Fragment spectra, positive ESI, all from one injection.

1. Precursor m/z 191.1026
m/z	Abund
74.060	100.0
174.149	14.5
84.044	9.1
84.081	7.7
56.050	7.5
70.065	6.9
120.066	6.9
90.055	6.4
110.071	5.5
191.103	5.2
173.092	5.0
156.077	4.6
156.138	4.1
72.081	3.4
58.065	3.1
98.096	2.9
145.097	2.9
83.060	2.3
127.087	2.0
Likely formula C7H14N2O4 ([M+H]+, ion C7H15N2O4+). Eluted at 0.7 min.
Peak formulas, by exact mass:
56.050 C3H6N+
70.065 C4H8N+
74.060 C3H8NO+
84.044 C4H6NO+
84.081 C5H10N+
90.055 C3H8NO2+
120.066 C4H10NO3+ (C3H5NO lost)
173.092 C7H13N2O3+ (H2O lost)
191.103 C7H15N2O4+ precursor
Candidates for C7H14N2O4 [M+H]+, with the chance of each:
H-thr-ala-oh, CC(NC(=O)C(N)C(C)O)C(=O)O: 0.41
alanyl-threonine, CC(N)C(=O)NC(C(=O)O)C(C)O: 0.08
none of these: 0.51

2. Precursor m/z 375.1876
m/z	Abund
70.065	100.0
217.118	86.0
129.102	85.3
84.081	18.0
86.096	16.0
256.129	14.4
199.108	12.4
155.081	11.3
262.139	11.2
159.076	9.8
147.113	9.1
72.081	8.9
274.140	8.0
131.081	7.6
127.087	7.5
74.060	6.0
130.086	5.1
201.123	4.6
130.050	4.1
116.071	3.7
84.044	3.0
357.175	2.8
Likely formula C15H26N4O7 ([M+H]+, ion C15H27N4O7+). Likely class: Polypeptides. Eluted at 0.7 min.
Peak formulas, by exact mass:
70.065 C4H8N+
72.081 C4H10N+
74.060 C3H8NO+
84.081 C5H10N+
86.096 C5H12N+
127.087 C6H11N2O+
129.102 C6H13N2O+
130.050 C5H8NO3+
130.086 C6H12NO2+
131.081 C5H11N2O2+
147.113 C6H15N2O2+
155.081 C7H11N2O2+
159.076 C6H11N2O3+
199.108 C9H15N2O3+
201.123 C9H17N2O3+
217.118 C9H17N2O4+
256.129 C11H18N3O4+
262.139 C10H20N3O5+
274.140 C11H20N3O5+

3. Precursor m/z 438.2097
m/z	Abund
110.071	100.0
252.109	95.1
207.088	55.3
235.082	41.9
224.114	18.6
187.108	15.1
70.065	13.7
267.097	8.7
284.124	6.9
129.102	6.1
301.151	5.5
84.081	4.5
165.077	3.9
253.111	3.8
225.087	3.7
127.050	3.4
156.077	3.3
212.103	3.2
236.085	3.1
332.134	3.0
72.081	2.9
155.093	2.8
Likely formula C18H27N7O6 ([M+H]+, ion C18H28N7O6+). Likely class: Polypeptides. Eluted at 0.7 min.
Peak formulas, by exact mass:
70.065 C4H8N+
84.081 C5H10N+
110.071 C5H8N3+
129.102 C6H13N2O+
187.108 C8H15N2O3+
207.088 C9H11N4O2+
224.114 C9H14N5O2+
235.082 C10H11N4O3+
252.109 C10H14N5O3+
267.097 C12H15N2O5+
284.124 C12H18N3O5+
301.151 C12H21N4O5+
Candidates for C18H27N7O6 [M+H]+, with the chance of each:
CC(NC(=O)C1CCCN1C(=O)C(CC(N)=O)NC(=O)C(N)Cc1cnc[nH]1)C(=O)O (in silico): 0.22
none of these: 0.78

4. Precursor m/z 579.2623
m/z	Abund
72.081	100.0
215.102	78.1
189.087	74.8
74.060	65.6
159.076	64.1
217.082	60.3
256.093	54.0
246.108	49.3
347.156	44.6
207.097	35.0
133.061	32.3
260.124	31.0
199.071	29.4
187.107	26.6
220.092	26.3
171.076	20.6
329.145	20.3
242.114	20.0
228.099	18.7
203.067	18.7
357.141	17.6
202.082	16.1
Likely formula C22H38N6O12 ([M+H]+, ion C22H39N6O12+). Eluted at 0.7 min.
Peak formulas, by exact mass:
72.081 C4H10N+
74.060 C3H8NO+
133.061 C4H9N2O3+
159.076 C6H11N2O3+
171.076 C7H11N2O3+
187.107 C8H15N2O3+
189.087 C7H13N2O4+
199.071 C8H11N2O4+
202.082 C7H12N3O4+
207.097 C7H15N2O5+
215.102 C9H15N2O4+
217.082 C8H13N2O5+
220.092 C7H14N3O5+
228.099 C9H14N3O4+
242.114 C10H16N3O4+
246.108 C9H16N3O5+
256.093 C10H14N3O5+
260.124 C10H18N3O5+
347.156 C13H23N4O7+
357.141 C14H21N4O7+

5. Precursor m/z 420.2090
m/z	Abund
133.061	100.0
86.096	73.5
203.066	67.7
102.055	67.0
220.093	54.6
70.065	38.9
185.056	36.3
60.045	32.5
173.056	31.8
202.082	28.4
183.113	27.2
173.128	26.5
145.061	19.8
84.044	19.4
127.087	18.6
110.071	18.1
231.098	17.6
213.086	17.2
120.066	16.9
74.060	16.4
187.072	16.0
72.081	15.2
Likely formula C16H29N5O8 ([M+H]+, ion C16H30N5O8+). Eluted at 0.7 min.
Peak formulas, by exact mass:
60.045 C2H6NO+
70.065 C4H8N+
72.081 C4H10N+
74.060 C3H8NO+
84.044 C4H6NO+
86.096 C5H12N+
102.055 C4H8NO2+
110.071 C5H8N3+
120.066 C4H10NO3+
127.087 C6H11N2O+
133.061 C4H9N2O3+
145.061 C5H9N2O3+
173.056 C6H9N2O4+
173.128 C8H17N2O2+
183.113 C9H15N2O2+
185.056 C7H9N2O4+
187.072 C7H11N2O4+
202.082 C7H12N3O4+
203.066 C7H11N2O5+
220.093 C7H14N3O5+
231.098 C9H15N2O5+
Candidates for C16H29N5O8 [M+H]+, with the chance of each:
CC(C)CC(N)C(=O)NC(CO)C(=O)NC(CO)C(=O)NC(CC(N)=O)C(=O)O (in silico): 0.10
none of these: 0.90

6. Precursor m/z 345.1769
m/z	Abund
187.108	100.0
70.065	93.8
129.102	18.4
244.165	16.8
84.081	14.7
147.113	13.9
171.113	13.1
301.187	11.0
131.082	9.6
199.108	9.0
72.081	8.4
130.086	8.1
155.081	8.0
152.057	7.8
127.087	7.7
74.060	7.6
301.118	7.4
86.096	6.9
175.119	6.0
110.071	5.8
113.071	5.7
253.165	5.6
Likely formula C14H24N4O6 ([M+H]+, ion C14H25N4O6+). Eluted at 0.7 min.
Peak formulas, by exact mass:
70.065 C4H8N+
72.081 C4H10N+
74.060 C3H8NO+
84.081 C5H10N+
86.096 C5H12N+
110.071 C5H8N3+
113.071 C5H9N2O+
127.087 C6H11N2O+
129.102 C6H13N2O+
130.086 C6H12NO2+
131.082 C5H11N2O2+
147.113 C6H15N2O2+
155.081 C7H11N2O2+
171.113 C8H15N2O2+
175.119 C6H15N4O2+
187.108 C8H15N2O3+
199.108 C9H15N2O3+
244.165 C11H22N3O3+
301.187 C13H25N4O4+ (CO2 lost)

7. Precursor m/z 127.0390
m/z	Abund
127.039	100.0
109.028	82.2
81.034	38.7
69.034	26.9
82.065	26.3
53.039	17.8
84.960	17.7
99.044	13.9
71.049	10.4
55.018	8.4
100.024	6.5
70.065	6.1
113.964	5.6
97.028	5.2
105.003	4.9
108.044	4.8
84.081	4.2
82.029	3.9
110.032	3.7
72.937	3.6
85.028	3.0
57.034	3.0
The ion is C6H7O3+. Eluted at 0.7 min.
Peak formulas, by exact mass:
53.039 C4H5+ (C2H2O3 lost)
55.018 C3H3O+ (C3H4O2 lost)
69.034 C4H5O+ (C2H2O2 lost)
71.049 C4H7O+ (C2O2 lost)
81.034 C5H5O+ (CH2O2 lost)
97.028 C5H5O2+ (CH2O lost)
99.044 C5H7O2+ (CO lost)
109.028 C6H5O2+ (H2O lost)
127.039 C6H7O3+ precursor

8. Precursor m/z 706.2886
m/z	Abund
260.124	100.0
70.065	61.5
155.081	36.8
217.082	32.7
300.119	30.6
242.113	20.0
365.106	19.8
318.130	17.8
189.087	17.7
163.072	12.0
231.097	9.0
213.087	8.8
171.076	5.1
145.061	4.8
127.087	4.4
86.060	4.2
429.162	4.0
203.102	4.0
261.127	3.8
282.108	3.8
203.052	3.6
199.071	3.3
Likely formula C27H43N7O15 ([M+H]+, ion C27H44N7O15+). Eluted at 0.7 min.
Peak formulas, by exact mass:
70.065 C4H8N+
86.060 C4H8NO+
127.087 C6H11N2O+
145.061 C5H9N2O3+
155.081 C7H11N2O2+
163.072 C5H11N2O4+
171.076 C7H11N2O3+
189.087 C7H13N2O4+
213.087 C9H13N2O4+
217.082 C8H13N2O5+
231.097 C9H15N2O5+
242.113 C10H16N3O4+
260.124 C10H18N3O5+
300.119 C12H18N3O6+
318.130 C12H20N3O7+
365.106 C10H17N6O9+
429.162 C17H25N4O9+

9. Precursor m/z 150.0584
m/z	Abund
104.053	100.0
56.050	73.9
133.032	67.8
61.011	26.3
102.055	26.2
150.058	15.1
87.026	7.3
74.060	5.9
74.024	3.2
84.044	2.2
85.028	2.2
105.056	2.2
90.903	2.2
Methionine, C5H11NO2S, [M+H]+, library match (level 2). SMILES CSCCC(N)C(=O)O. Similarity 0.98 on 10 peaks. Eluted at 0.7 min.
Peak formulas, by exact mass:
56.050 C3H6N+ (C2H6O2S lost)
61.011 C2H5S+ (C3H7NO2 lost)
74.024 C2H4NO2+ (C3H8S lost)
74.060 C3H8NO+ (C2H4OS lost)
84.044 C4H6NO+ (CH6OS lost)
85.028 C4H5O2+ (CH7NS lost)
87.026 C4H7S+ (CH5NO2 lost)
102.055 C4H8NO2+ (CH4S lost)
104.053 C4H10NS+ (CH2O2 lost)
133.032 C5H9O2S+ (NH3 lost)
150.058 C5H12NO2S+ precursor

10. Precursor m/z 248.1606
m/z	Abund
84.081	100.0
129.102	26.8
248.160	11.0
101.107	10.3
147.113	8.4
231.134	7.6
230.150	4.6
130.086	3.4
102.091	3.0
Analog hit: Lysyl-serine | NCCCCC(N)C(=O)NC(CO)C(=O)O | [M+H]+ | delta +14.0157 | +CH2. So [M+H]+ of C10H21N3O4. Suggests one more CH2 (methylated form or homolog). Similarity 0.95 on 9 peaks. Eluted at 0.8 min.
Peak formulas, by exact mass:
84.081 C5H10N+
101.107 C5H13N2+
102.091 C5H12NO+
129.102 C6H13N2O+
130.086 C6H12NO2+
147.113 C6H15N2O2+
230.150 C10H20N3O3+ (H2O lost)
231.134 C10H19N2O4+ (NH3 lost)
248.160 C10H22N3O4+ precursor

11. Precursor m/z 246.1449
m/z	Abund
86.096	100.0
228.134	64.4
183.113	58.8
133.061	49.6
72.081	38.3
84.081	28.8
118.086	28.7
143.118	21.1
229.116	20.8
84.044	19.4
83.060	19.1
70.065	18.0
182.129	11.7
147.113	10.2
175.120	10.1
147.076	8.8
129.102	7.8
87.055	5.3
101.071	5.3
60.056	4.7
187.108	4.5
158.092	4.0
Likely formula C10H19N3O4 ([M+H]+, ion C10H20N3O4+). Likely class: Carboxylic acids and derivatives. Eluted at 0.8 min.
Peak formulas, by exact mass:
70.065 C4H8N+
72.081 C4H10N+
83.060 C4H7N2+
84.044 C4H6NO+
84.081 C5H10N+
86.096 C5H12N+
87.055 C3H7N2O+
101.071 C4H9N2O+
118.086 C5H12NO2+
129.102 C6H13N2O+
133.061 C4H9N2O3+
143.118 C7H15N2O+
147.076 C5H11N2O3+ (C5H9NO lost)
147.113 C6H15N2O2+ (C4H5NO2 lost)
182.129 C9H16N3O+ (CH2O2 + H2O lost)
183.113 C9H15N2O2+ (CH5NO2 lost)
187.108 C8H15N2O3+ (C2H5NO lost)
228.134 C10H18N3O3+ (H2O lost)

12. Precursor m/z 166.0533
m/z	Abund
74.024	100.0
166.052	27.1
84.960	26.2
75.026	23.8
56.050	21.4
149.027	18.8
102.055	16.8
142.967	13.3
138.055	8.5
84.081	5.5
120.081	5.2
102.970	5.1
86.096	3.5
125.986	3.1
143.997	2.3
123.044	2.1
Tentative: Methionine sulfoxide (C5H11NO3S, [M+H]+), CS(=O)CCC(N)C(=O)O, or a close isomer. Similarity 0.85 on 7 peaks. Eluted at 0.8 min.
Peak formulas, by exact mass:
56.050 C3H6N+
74.024 C2H4NO2+ (C3H8OS lost)
102.055 C4H8NO2+ (CH4OS lost)
149.027 C5H9O3S+ (NH3 lost)
166.052 C5H12NO3S+ precursor

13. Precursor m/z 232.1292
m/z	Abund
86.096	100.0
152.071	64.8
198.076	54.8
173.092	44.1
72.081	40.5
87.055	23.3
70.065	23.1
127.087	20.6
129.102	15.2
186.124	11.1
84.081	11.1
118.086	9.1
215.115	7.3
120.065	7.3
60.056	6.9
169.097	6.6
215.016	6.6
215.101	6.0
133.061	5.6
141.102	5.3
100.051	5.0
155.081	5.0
Likely formula C9H17N3O4 ([M+H]+, ion C9H18N3O4+). Likely class: Carboxylic acids and derivatives. Eluted at 0.8 min.
Peak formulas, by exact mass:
70.065 C4H8N+
72.081 C4H10N+
84.081 C5H10N+
86.096 C5H12N+
87.055 C3H7N2O+
100.051 C3H6N3O+
118.086 C5H12NO2+
120.065 C4H10NO3+
127.087 C6H11N2O+
129.102 C6H13N2O+
133.061 C4H9N2O3+ (C5H9NO lost)
141.102 C7H13N2O+ (C2H5NO3 lost)
152.071 C8H10NO2+ (CH8N2O2 lost)
155.081 C7H11N2O2+ (C2H7NO2 lost)
169.097 C8H13N2O2+ (CH5NO2 lost)
173.092 C7H13N2O3+ (C2H5NO lost)
186.124 C8H16N3O2+ (CH2O2 lost)
Candidates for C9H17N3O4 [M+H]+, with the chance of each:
Asn-Val, CC(C)C(NC(=O)C(N)CC(N)=O)C(=O)O: 0.32
none of these: 0.68

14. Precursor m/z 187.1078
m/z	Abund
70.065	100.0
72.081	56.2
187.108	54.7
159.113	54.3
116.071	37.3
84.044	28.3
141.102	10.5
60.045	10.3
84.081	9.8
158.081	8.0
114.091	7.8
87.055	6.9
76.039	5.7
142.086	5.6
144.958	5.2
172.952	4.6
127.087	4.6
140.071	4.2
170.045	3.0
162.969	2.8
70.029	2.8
The ion is C8H15N2O3+. May be an in-source fragment. Eluted at 0.8 min.
Peak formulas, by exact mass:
60.045 C2H6NO+
70.065 C4H8N+
72.081 C4H10N+
76.039 C2H6NO2+
84.044 C4H6NO+
84.081 C5H10N+
87.055 C3H7N2O+
114.091 C6H12NO+ (C2H3NO2 lost)
116.071 C5H10NO2+ (C3H5NO lost)
127.087 C6H11N2O+ (C2H4O2 lost)
140.071 C7H10NO2+ (CH5NO lost)
141.102 C7H13N2O+ (CH2O2 lost)
142.086 C7H12NO2+ (CH3NO lost)
158.081 C7H12NO3+ (CH3N lost)
159.113 C7H15N2O2+ (CO lost)
187.108 C8H15N2O3+ precursor

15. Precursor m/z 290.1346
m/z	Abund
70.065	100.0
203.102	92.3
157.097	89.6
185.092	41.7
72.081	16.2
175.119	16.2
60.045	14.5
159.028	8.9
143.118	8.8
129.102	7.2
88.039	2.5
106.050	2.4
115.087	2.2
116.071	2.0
Likely formula C11H19N3O6 ([M+H]+, ion C11H20N3O6+). Eluted at 0.8 min.
Peak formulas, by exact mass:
60.045 C2H6NO+
70.065 C4H8N+
72.081 C4H10N+
129.102 C6H13N2O+
143.118 C7H15N2O+
157.097 C7H13N2O2+
159.028 C6H7O5+
185.092 C8H13N2O3+
203.102 C8H15N2O4+ (C3H5NO2 lost)
Candidates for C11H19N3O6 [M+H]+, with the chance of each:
Ser-Pro-Ser, NC(CO)C(=O)N1CCCC1C(=O)NC(CO)C(=O)O: 0.41
Pro-Ser-Ser, O=C(O)C(CO)NC(=O)C(CO)NC(=O)C1CCCN1: 0.03
none of these: 0.56

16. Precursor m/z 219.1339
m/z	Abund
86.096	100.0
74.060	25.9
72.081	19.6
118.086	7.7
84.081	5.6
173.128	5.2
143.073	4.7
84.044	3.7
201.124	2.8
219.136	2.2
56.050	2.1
Level 3: related to the [M+H]+ ion of Thr-Ile, CCC(C)C(NC(=O)C(N)C(C)O)C(=O)O, with -CH2 (-14.0157 Da). Ion C9H19N2O4+, neutral C9H18N2O4. Probably one CH2 fewer (demethylated form or lower homolog); the site is not known. The formula is firmer than the structure. Eluted at 0.9 min.
Peak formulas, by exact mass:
56.050 C3H6N+
72.081 C4H10N+
74.060 C3H8NO+
84.044 C4H6NO+
84.081 C5H10N+
86.096 C5H12N+
118.086 C5H12NO2+
173.128 C8H17N2O2+ (CH2O2 lost)
201.124 C9H17N2O3+ (H2O lost)
219.136 C9H19N2O4+ precursor

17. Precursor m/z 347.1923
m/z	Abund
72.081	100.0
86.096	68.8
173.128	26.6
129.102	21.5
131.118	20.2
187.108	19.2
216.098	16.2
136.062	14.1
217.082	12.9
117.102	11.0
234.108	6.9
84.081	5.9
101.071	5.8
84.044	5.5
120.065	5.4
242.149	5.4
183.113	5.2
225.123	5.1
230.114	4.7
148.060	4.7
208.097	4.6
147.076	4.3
Likely formula C14H26N4O6 ([M+H]+, ion C14H27N4O6+). Eluted at 0.9 min.
Peak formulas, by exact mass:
72.081 C4H10N+
84.044 C4H6NO+
84.081 C5H10N+
86.096 C5H12N+
101.071 C4H9N2O+
117.102 C5H13N2O+
120.065 C4H10NO3+
129.102 C6H13N2O+
131.118 C6H15N2O+
147.076 C5H11N2O3+
148.060 C5H10NO4+
173.128 C8H17N2O2+
183.113 C9H15N2O2+
187.108 C8H15N2O3+
208.097 C11H14NO3+
216.098 C8H14N3O4+
217.082 C8H13N2O5+
225.123 C11H17N2O3+
230.114 C9H16N3O4+
234.108 C8H16N3O5+
242.149 C11H20N3O3+
Candidates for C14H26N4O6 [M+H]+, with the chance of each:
Leu-Gln-Ser, CC(C)CC(N)C(=O)NC(CCC(N)=O)C(=O)NC(CO)C(=O)O: 0.10
Ile-Gln-Ser, CCC(C)C(N)C(=O)NC(CCC(N)=O)C(=O)NC(CO)C(=O)O: 0.04
none of these: 0.86

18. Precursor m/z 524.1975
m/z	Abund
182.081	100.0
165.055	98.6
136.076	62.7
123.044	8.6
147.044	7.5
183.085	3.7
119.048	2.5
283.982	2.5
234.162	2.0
The ion is best explained as C21H34NO14+. Eluted at 0.9 min.
Peak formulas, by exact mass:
123.044 C7H7O2+
147.044 C9H7O2+
165.055 C9H9O3+
182.081 C9H12NO3+

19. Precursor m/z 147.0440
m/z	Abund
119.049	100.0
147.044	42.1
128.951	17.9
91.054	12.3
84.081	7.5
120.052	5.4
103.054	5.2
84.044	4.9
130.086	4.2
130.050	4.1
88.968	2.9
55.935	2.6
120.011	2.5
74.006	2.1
The ion is C9H7O2+. May be an in-source fragment. Eluted at 0.9 min.
Peak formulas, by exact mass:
91.054 C7H7+ (C2O2 lost)
103.054 C8H7+ (CO2 lost)
119.049 C8H7O+ (CO lost)
147.044 C9H7O2+ precursor

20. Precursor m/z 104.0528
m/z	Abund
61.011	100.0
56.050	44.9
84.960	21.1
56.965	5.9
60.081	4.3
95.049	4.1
The ion is C4H10NS+. May be an in-source fragment. Eluted at 0.9 min.
Peak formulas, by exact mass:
56.050 C3H6N+ (CH4S lost)
60.081 C3H10N+ (CS lost)
61.011 C2H5S+ (C2H5N lost)

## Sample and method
Organism listed for the study: Mammalia
MS platform: Q Exactive
Preparation in this study: Feces (10% w/v in anaerobic PBS-glycerol) extracted overnight in 50% methanol; foods given in vitro pepsin/pancreatin digestion. Acquity UPLC I-Class coupled to Q Exactive Orbitrap, DDA.
Extract: 50% methanol
Method: LC-MS/MS, Q Exactive, DDA
Material: in vitro digested food
Title: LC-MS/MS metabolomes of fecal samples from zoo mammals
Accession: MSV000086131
